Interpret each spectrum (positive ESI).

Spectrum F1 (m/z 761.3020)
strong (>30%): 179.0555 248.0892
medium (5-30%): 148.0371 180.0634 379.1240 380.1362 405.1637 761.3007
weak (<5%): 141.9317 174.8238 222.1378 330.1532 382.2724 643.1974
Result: Not annotated. Retention time: 2.7 min.

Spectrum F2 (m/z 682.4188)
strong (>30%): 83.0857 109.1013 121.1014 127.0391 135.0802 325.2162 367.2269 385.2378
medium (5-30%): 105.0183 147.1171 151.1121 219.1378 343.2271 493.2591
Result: Fragments: 385.2378 C24H33O4+, 367.2269 C24H31O3+, 325.2162 C22H29O2+, 83.0857 C6H11+. C36H60NO11+; most likely C36H56O11 as [M+NH4]+. No structure assigned. Likely class: Steroids and steroid derivatives. (p = 0.94). Retention time: 2.9 min.

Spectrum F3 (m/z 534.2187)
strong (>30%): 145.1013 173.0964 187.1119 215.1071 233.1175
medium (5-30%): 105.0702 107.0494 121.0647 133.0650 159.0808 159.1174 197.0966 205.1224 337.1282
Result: C23H36NO13+; most likely C23H32O13 as [M+NH4]+. No structure assigned. (p = 1.00). Retention time: 2.9 min.

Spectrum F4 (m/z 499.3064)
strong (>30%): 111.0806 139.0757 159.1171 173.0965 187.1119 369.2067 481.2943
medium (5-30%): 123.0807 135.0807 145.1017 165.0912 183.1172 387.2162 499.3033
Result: Composition C30H43O6+; not identified further. Likely class: Steroids and steroid derivatives. (p = 1.00). Retention time: 3.0 min.

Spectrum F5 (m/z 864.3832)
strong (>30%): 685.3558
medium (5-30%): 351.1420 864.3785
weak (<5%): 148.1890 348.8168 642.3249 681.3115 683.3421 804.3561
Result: No annotation. Retention time: 3.0 min.

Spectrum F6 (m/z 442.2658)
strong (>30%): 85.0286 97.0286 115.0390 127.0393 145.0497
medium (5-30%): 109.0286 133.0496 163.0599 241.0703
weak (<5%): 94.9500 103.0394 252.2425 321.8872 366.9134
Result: Peaks explained: 145.0497 C6H9O4+, 133.0496 C5H9O4+, 127.0393 C6H7O3+, 115.0390 C5H7O3+, 97.0286 C5H5O2+, 85.0286 C4H5O2+. CCCCCCCCOC1OC(COC2OCC(O)C(O)C2O)C(O)C(O)C1O or a close isomer (C19H36O10, [M+NH4]+). Likely class: Fatty Acyls. (p = 0.95). Retention time: 3.1 min.
Possible structures for C19H36O10 [M+NH4]+ (probability): CCCCCCCCOC1OC(COC2OCC(O)C(O)C2O)C(O)C(O)C1O, p=0.14; something else, p=0.86

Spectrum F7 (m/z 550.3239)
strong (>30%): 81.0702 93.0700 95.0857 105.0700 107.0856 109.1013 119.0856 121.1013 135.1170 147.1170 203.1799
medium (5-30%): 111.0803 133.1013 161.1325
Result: Fragments: 109.1013 C8H13+, 93.0700 C7H9+. C26H48NO11+; most likely C26H44O11 as [M+NH4]+. No structure assigned. Likely class: Prenol lipids. (p = 0.96). Retention time: 3.1 min.

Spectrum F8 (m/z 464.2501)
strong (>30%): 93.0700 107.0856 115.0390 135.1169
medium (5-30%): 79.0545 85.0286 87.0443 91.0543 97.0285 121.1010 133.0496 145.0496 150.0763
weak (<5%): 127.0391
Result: [M+NH4]+ of C21H34O10; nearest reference CC1(C)C2CC=C(COC3OC(COC4OCC(O)(CO)C4O)C(O)C(O)C3O)C1C2, or a close isomer. Retention time: 3.1 min.

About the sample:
Source: Cucumis melo
Acquired on: q-exactive
Sample metadata: time: 45 days plant; treatment: seed bacterization with Bacillus subtilis 3610; material: stem
Dataset: Bacterized plants 2 - control and 3610
